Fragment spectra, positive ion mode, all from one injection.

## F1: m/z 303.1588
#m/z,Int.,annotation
81.0705,247,C6H9+
95.0496,309,C6H7O+
95.0860,249,C7H11+
105.0703,277,C8H9+ (C10H14O4 lost)
119.0858,275,C9H11+ (C9H12O4 lost)
171.0804,234,C12H11O+ (C6H12O3 lost)
231.1013,427,C14H15O3+ (C4H8O lost)
243.1372,288,C16H19O2+ (C2H4O2 lost)
285.1488,438,C18H21O3+ (H2O lost)
303.1591,999,precursor
Call: Composition C18H23O4+; not identified further. It comes off at 6.9 min.

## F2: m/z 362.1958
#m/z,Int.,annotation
91.0546,453,C7H7+
120.0809,160,C8H10N+
141.0698,170,C11H9+
155.0854,148,C12H11+
223.1478,217,C17H19+ (C3H9NO5 lost)
233.1323,137,C18H17+ (C2H11NO5 lost)
251.1427,999,C18H19O+ (C2H9NO4 lost)
268.1692,288,C18H22NO+ (C2H6O4 lost)
326.1748,154,C20H24NO3+ (2 H2O lost)
344.1853,403,C20H26NO4+ (H2O lost)
Call: Composition C20H28NO5+; not identified further. It comes off at 6.5 min.

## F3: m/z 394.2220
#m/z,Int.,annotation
91.0547,856,C7H7+
95.0496,348,C6H7O+
105.0703,338,C8H9+
120.0810,402,C8H10N+
150.0913,395,C9H12NO+
158.0963,295,C11H12N+
165.0910,353,C10H13O2+
268.1694,595,C18H22NO+ (C3H10O5 lost)
376.2131,667,C21H30NO5+ (H2O lost)
394.2238,999,precursor
Call: C21H32NO6+; most likely C21H31NO6 as [M+H]+. No structure assigned. It comes off at 6.2 min.

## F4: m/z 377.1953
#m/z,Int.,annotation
81.0704,230,C6H9+
83.0497,304,C5H7O+
87.0446,282,C4H7O2+
101.0601,238,C5H9O2+
105.0702,245,C8H9+
107.0859,232,C8H11+
219.1011,232,C13H15O3+ (C8H14O3 lost)
261.1125,243,C15H17O4+ (C6H12O2 lost)
303.1589,267,C18H23O4+ (C3H6O2 lost)
377.1943,999,precursor
Call: Composition C21H29O6+; not identified further. It comes off at 6.8 min.

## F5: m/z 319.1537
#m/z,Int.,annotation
81.0705,282,C6H9+
91.0547,268,C7H7+
93.0704,344,C7H9+
105.0703,328,C8H9+
107.0859,329,C8H11+
241.1224,304,C16H17O2+ (C2H6O3 lost)
259.1324,296,C16H19O3+ (C2H4O2 lost)
277.1432,271,C16H21O4+ (C2H2O lost)
301.1441,472,C18H21O4+ (H2O lost)
319.1535,999,precursor
Call: Composition C18H23O5+; not identified further. It comes off at 6.9 min.

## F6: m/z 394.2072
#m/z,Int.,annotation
83.0497,999,C5H7O+
87.0446,907,C4H7O2+
101.0602,719,C5H9O2+
105.0550,206,C4H9O3+
155.0703,480,C8H11O3+
169.0860,305,C9H13O3+
173.0810,293,C8H13O4+
187.0965,206,C9H15O4+
191.0914,187,C8H15O5+
273.1327,160,C13H21O6+ (C4H11NO3 lost)
Call: C17H32NO9+; most likely C17H28O9 as [M+NH4]+. No structure assigned. It comes off at 6.8 min.
Possible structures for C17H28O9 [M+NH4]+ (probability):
- CCC(O)CC(=O)OC(C)CC(=O)OC(C)CC(=O)OC(C)CC(=O)O (in silico), p=9%
- COC(=O)CC(C)OC(=O)CC(C)OC(=O)CC(C)OC(=O)CC(C)O (in silico), p=3%
- something else, p=88%

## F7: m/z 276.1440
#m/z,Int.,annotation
87.0446,232,C4H7O2+ (C8H15NO4 lost)
121.1014,178,
127.0754,187,C7H11O2+ (C5H11NO4 lost)
155.0703,999,C8H11O3+ (C4H11NO3 lost)
167.1068,278,C10H15O2+ (C2H7NO4 lost)
209.1176,192,
227.1278,246,
240.1959,157,
241.1438,189,
259.1172,780,C12H19O6+ (NH3 lost)
Call: Composition C12H22NO6+; not identified further. It comes off at 6.9 min.

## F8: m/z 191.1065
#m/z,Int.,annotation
81.0705,637,C6H9+ (C6H6O2 lost)
107.0859,351,C8H11+ (C4H4O2 lost)
109.0651,535,C7H9O+ (C5H6O lost)
121.1014,561,
131.0856,763,
135.0805,369,
145.1012,722,
149.0961,978,C10H13O+ (C2H2O lost)
173.1325,391,
191.1064,999,precursor
Call: Composition C12H15O2+; not identified further. It comes off at 6.5 min.

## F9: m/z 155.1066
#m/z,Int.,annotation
81.0705,70,C6H9+ (C3H6O2 lost)
95.0497,37,
95.0860,85,C7H11+ (C2H4O2 lost)
99.0809,21,
109.0655,19,
109.1016,999,C8H13+ (CH2O2 lost)
113.0600,56,C6H9O2+ (C3H6 lost)
127.1119,42,C8H15O+ (CO lost)
137.0962,158,C9H13O+ (H2O lost)
155.1066,253,precursor
Call: C9H15O2+; most likely C9H14O2 as [M+H]+. No structure assigned. It comes off at 7.0 min.
Possible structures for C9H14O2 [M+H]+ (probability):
- 2-nonen-4-olide, CCCCCC1C=CC(=O)O1, p=43%
- 2-butan-2-yl-2,3-dihydropyran-6-one, CCC(C)C1CC=CC(=O)O1, p=5%
- 2-butyl-3-methyl-2H-furan-5-one, CCCCC1OC(=O)C=C1C, p=3%
- something else, p=49%

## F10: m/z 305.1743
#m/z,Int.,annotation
81.0705,581,C6H9+
93.0704,476,C7H9+
105.0702,506,C8H9+
109.0651,530,C7H9O+ (C11H16O3 lost)
115.0756,508,C6H11O2+ (C12H14O2 lost)
119.0857,499,C9H11+ (C9H14O4 lost)
131.0856,428,
157.1011,430,C12H13+ (C6H12O4 lost)
287.1645,735,C18H23O3+ (H2O lost)
305.1744,999,precursor
Call: Composition C18H25O4+; not identified further. It comes off at 6.6 min.

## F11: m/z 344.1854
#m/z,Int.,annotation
91.0547,741,C7H7+
93.0703,236,C7H9+
141.0698,203,C11H9+
155.0854,213,C12H11+ (C8H15NO4 lost)
158.1174,248,C8H16NO2+ (C12H10O2 lost)
223.1483,232,C17H19+ (C3H7NO4 lost)
251.1429,999,C18H19O+ (C2H7NO3 lost)
268.1693,484,C18H22NO+ (C2H4O3 lost)
286.1800,285,C18H24NO2+ (C2H2O2 lost)
344.1862,730,precursor
Call: Composition C20H26NO4+; not identified further. It comes off at 6.5 min.

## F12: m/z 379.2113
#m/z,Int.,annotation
125.0599,294,C7H9O2+
143.0703,148,C7H11O3+
145.1013,144,
163.1118,392,C11H15O+
181.1223,999,C11H17O2+ (C10H14O4 lost)
269.1537,189,C18H21O2+ (C3H10O4 lost)
311.1638,210,C20H23O3+ (CH8O3 lost)
329.1746,313,C20H25O4+ (CH6O2 lost)
361.2013,214,C21H29O5+ (H2O lost)
379.2098,187,precursor
Call: Composition C21H31O6+; not identified further. It comes off at 7.1 min.

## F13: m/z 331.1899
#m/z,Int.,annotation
81.0705,577,C6H9+
93.0704,626,C7H9+
95.0860,558,C7H11+
105.0702,598,C8H9+
119.0857,628,C9H11+
121.1014,914,
145.1012,580,
149.0960,999,C10H13O+ (C10H14O3 lost)
185.1324,705,C14H17+ (C6H10O4 lost)
331.1906,949,precursor
Call: Composition C20H27O4+; not identified further. It comes off at 7.0 min.

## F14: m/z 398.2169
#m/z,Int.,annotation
131.0704,909,C6H11O3+
163.1117,295,C11H15O+
181.1223,678,C11H17O2+
259.1326,298,
285.1480,217,C18H21O3+ (C2H11NO4 lost)
287.1277,919,C17H19O4+ (C3H13NO3 lost)
327.1586,235,C20H23O4+ (H9NO3 lost)
345.1695,999,C20H25O5+ (2 H2O + NH3 lost)
363.1808,532,C20H27O6+ (H2O + NH3 lost)
381.1903,278,C20H29O7+ (NH3 lost)
Call: C20H32NO7+; most likely C20H28O7 as [M+NH4]+. No structure assigned. It comes off at 6.3 min.

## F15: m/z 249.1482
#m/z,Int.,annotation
105.0702,293,C8H9+ (C7H12O3 lost)
119.0857,338,C9H11+ (C6H10O3 lost)
145.1012,239,
147.0804,255,
161.0961,253,C11H13O+ (C4H8O2 lost)
189.0909,227,C12H13O2+ (C3H8O lost)
189.1273,271,C13H17O+ (C2H4O2 lost)
203.1428,230,C14H19O+ (CH2O2 lost)
231.1377,490,C15H19O2+ (H2O lost)
249.1487,999,precursor
Call: C15H21O3+; most likely C15H20O3 as [M+H]+. No structure assigned. It comes off at 6.3 min.

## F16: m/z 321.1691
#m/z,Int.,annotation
81.0705,255,C6H9+
93.0703,233,C7H9+
107.0859,238,C8H11+
109.0651,249,C7H9O+
119.0857,286,C9H11+
131.0856,220,
159.0804,334,C11H11O+ (C7H14O4 lost)
285.1487,224,C18H21O3+ (2 H2O lost)
303.1594,454,C18H23O4+ (H2O lost)
321.1687,999,precursor
Call: Composition C18H25O5+; not identified further. It comes off at 6.6 min.

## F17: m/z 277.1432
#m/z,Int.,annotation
97.1016,307,C7H13+ (C9H8O4 lost)
105.0702,285,C8H9+ (C8H12O4 lost)
107.0859,331,C8H11+ (C8H10O4 lost)
125.0962,486,C8H13O+ (C8H8O3 lost)
145.0648,258,C10H9O+ (C6H12O3 lost)
151.0753,805,C9H11O2+ (C7H10O2 lost)
217.1219,431,C14H17O2+ (C2H4O2 lost)
231.1380,241,C15H19O2+ (CH2O2 lost)
259.1328,279,C16H19O3+ (H2O lost)
277.1430,999,precursor
Call: Composition C16H21O4+; not identified further. It comes off at 6.4 min.

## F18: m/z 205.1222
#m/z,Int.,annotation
105.0703,216,C8H9+ (C5H8O2 lost)
117.0700,249,C9H9+ (C4H8O2 lost)
131.0856,398,
145.0647,216,C10H9O+ (C3H8O lost)
145.1012,610,
159.1168,570,C12H15+ (CH2O2 lost)
163.0390,232,
163.1117,346,C11H15O+ (C2H2O lost)
187.1117,294,C13H15O+ (H2O lost)
205.1220,999,precursor
Call: Composition C13H17O2+; not identified further. It comes off at 6.9 min.

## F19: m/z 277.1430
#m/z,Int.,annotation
93.0704,217,C7H9+ (C9H12O4 lost)
105.0702,262,C8H9+ (C8H12O4 lost)
107.0859,207,C8H11+ (C8H10O4 lost)
119.0857,236,C9H11+ (C7H10O4 lost)
149.0960,198,C10H13O+ (C6H8O3 lost)
157.0498,249,C7H9O4+ (C9H12 lost)
157.1012,230,C12H13+ (C4H8O4 lost)
217.1221,224,C14H17O2+ (C2H4O2 lost)
259.1333,267,C16H19O3+ (H2O lost)
277.1423,999,precursor
Call: Composition C16H21O4+; not identified further. It comes off at 6.9 min.

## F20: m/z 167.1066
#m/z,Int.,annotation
79.0548,281,C6H7+ (C4H8O2 lost)
81.0705,256,C6H9+ (C4H6O2 lost)
84.9603,862,
93.0704,365,C7H9+ (C3H6O2 lost)
107.0859,693,C8H11+ (C2H4O2 lost)
109.0651,260,C7H9O+ (C3H6O lost)
121.1014,874,
139.1117,415,C9H15O+ (CO lost)
149.0961,312,C10H13O+ (H2O lost)
167.1065,999,precursor
Call: Composition C10H15O2+; not identified further. It comes off at 6.5 min.

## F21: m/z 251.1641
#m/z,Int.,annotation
95.0496,999,C6H7O+ (C9H16O2 lost)
131.0856,91,
145.1012,72,
149.0961,132,C10H13O+ (C5H10O2 lost)
159.0804,85,
177.0909,364,C11H13O2+ (C4H10O lost)
191.1063,78,C12H15O2+ (C3H8O lost)
195.1015,360,C11H15O3+ (C4H8 lost)
233.1534,121,C15H21O2+ (H2O lost)
251.1635,235,precursor
Call: C15H23O3+; most likely C15H22O3 as [M+H]+. No structure assigned. It comes off at 6.3 min.

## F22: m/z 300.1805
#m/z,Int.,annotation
107.0859,111,C8H11+ (C7H15NO5 lost)
113.0600,116,C6H9O2+ (C9H17NO3 lost)
155.1066,263,C9H15O2+ (C6H11NO3 lost)
181.0859,262,C10H13O3+ (C5H13NO2 lost)
205.1224,113,C13H17O2+ (C2H9NO3 lost)
223.1328,393,C13H19O3+ (C2H7NO2 lost)
225.1120,277,C12H17O4+ (C3H9NO lost)
247.1329,112,C15H19O3+ (2 H2O + NH3 lost)
265.1433,473,C15H21O4+ (H2O + NH3 lost)
283.1538,999,C15H23O5+ (NH3 lost)
Call: C15H26NO5+; most likely C15H22O5 as [M+NH4]+. No structure assigned. It comes off at 6.4 min.

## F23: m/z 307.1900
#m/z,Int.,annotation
81.0705,416,C6H9+
95.0859,400,C7H11+
105.0703,395,C8H9+
109.0652,440,C7H9O+ (C11H18O3 lost)
119.0857,403,C9H11+ (C9H16O4 lost)
145.1011,425,
151.0754,963,C9H11O2+ (C9H16O2 lost)
289.1437,588,
289.1799,522,C18H25O3+ (H2O lost)
307.1903,999,precursor
Call: Composition C18H27O4+; not identified further. It comes off at 7.0 min.

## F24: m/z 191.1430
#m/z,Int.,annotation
107.0859,130,C8H11+ (C5H8O lost)
131.0856,213,
133.1013,103,
135.0805,100,
145.1012,139,
147.1168,177,C11H15+ (C2H4O lost)
149.0961,153,C10H13O+ (C3H6 lost)
149.1325,160,C11H17+ (C2H2O lost)
173.1325,214,C13H17+ (H2O lost)
191.1430,999,precursor
Call: Composition C13H19O+; not identified further. It comes off at 6.2 min.

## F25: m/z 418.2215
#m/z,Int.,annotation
91.0547,556,C7H7+
131.0856,511,
151.1117,449,C10H15O+
179.1066,466,C11H15O2+
206.1175,352,C12H16NO2+
324.1956,757,C21H26NO2+ (C2H6O4 lost)
329.2108,560,C21H29O3+ (C2H3NO3 lost)
347.2214,999,C21H31O4+ (C2HNO2 lost)
365.2322,778,
400.2122,840,C23H30NO5+ (H2O lost)
Call: Composition C23H32NO6+; not identified further. It comes off at 6.7 min.

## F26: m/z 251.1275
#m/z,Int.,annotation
95.0496,437,C6H7O+ (C8H12O3 lost)
107.0860,164,C8H11+ (C6H8O4 lost)
131.0856,166,
145.1012,196,
173.0962,164,C12H13O+ (C2H6O3 lost)
177.0910,198,C11H13O2+ (C3H6O2 lost)
191.1064,202,C12H15O2+ (C2H4O2 lost)
233.1176,197,C14H17O3+ (H2O lost)
233.1541,190,
251.1267,999,precursor
Call: C14H19O4+; most likely C14H18O4 as [M+H]+. No structure assigned. It comes off at 6.2 min.

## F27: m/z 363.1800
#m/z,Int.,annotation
219.1015,397,C13H15O3+ (C7H12O3 lost)
259.1327,385,C16H19O3+ (C4H8O3 lost)
261.1121,432,C15H17O4+ (C5H10O2 lost)
285.1485,555,C18H21O3+ (C2H6O3 lost)
287.1278,755,C17H19O4+ (C3H8O2 lost)
299.1641,999,C19H23O3+ (CH2O2 + H2O lost)
303.1589,603,C18H23O4+ (C2H4O2 lost)
327.1589,799,C20H23O4+ (2 H2O lost)
345.1693,885,C20H25O5+ (H2O lost)
363.1788,505,precursor
Call: Composition C20H27O6+; not identified further. It comes off at 7.0 min.

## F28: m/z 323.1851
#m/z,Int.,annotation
81.0705,436,C6H9+
93.0703,449,C7H9+
107.0858,437,C8H11+
109.0651,520,C7H9O+
119.0857,431,C9H11+
121.0650,465,C8H9O+
287.1644,582,C18H23O3+ (2 H2O lost)
305.1379,461,
305.1751,645,C18H25O4+ (H2O lost)
323.1843,999,precursor
Call: C18H27O5+; most likely C18H26O5 as [M+H]+. No structure assigned. It comes off at 6.3 min.
Possible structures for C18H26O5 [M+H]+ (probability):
- C=CCCC1C(=O)OC2OC3(C)CCC4C(C)CCC1C24OO3, p=12%
- something else, p=88%

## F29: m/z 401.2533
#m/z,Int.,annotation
107.0859,484,C8H11+
119.0858,317,C9H11+
133.1013,557,
151.1118,789,C10H15O+
161.0961,341,C11H13O+
179.1067,716,C11H15O2+
311.2005,487,C21H27O2+ (H10O5 lost)
329.2116,755,C21H29O3+ (H8O4 lost)
347.2216,999,C21H31O4+ (3 H2O lost)
365.2326,548,C21H33O5+ (2 H2O lost)
Call: C21H37O7+; most likely C21H36O7 as [M+H]+. No structure assigned. It comes off at 6.6 min.

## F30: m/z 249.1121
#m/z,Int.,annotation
109.0287,999,C6H5O2+ (C8H12O2 lost)
137.0596,122,C8H9O2+ (C6H8O2 lost)
149.0961,282,C10H13O+ (C4H4O3 lost)
151.0753,127,C9H11O2+ (C5H6O2 lost)
161.0960,130,C11H13O+ (C3H4O3 lost)
175.0752,189,C11H11O2+ (C3H6O2 lost)
189.0910,137,C12H13O2+ (C2H4O2 lost)
189.1272,108,
203.1429,87,
231.1377,348,
Call: Composition C14H17O4+; not identified further. It comes off at 6.5 min.

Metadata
Source given for the study: environmental samples
Mass spectrometer: Q Exactive
Study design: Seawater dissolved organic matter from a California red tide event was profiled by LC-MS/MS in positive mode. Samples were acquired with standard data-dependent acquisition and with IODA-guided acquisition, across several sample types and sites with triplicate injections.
Method: IODA acquisition, positive mode
Material: seawater dissolved organic matter
Dataset: IODA Seawater Metabolomics from California Redtide 2020
Tags: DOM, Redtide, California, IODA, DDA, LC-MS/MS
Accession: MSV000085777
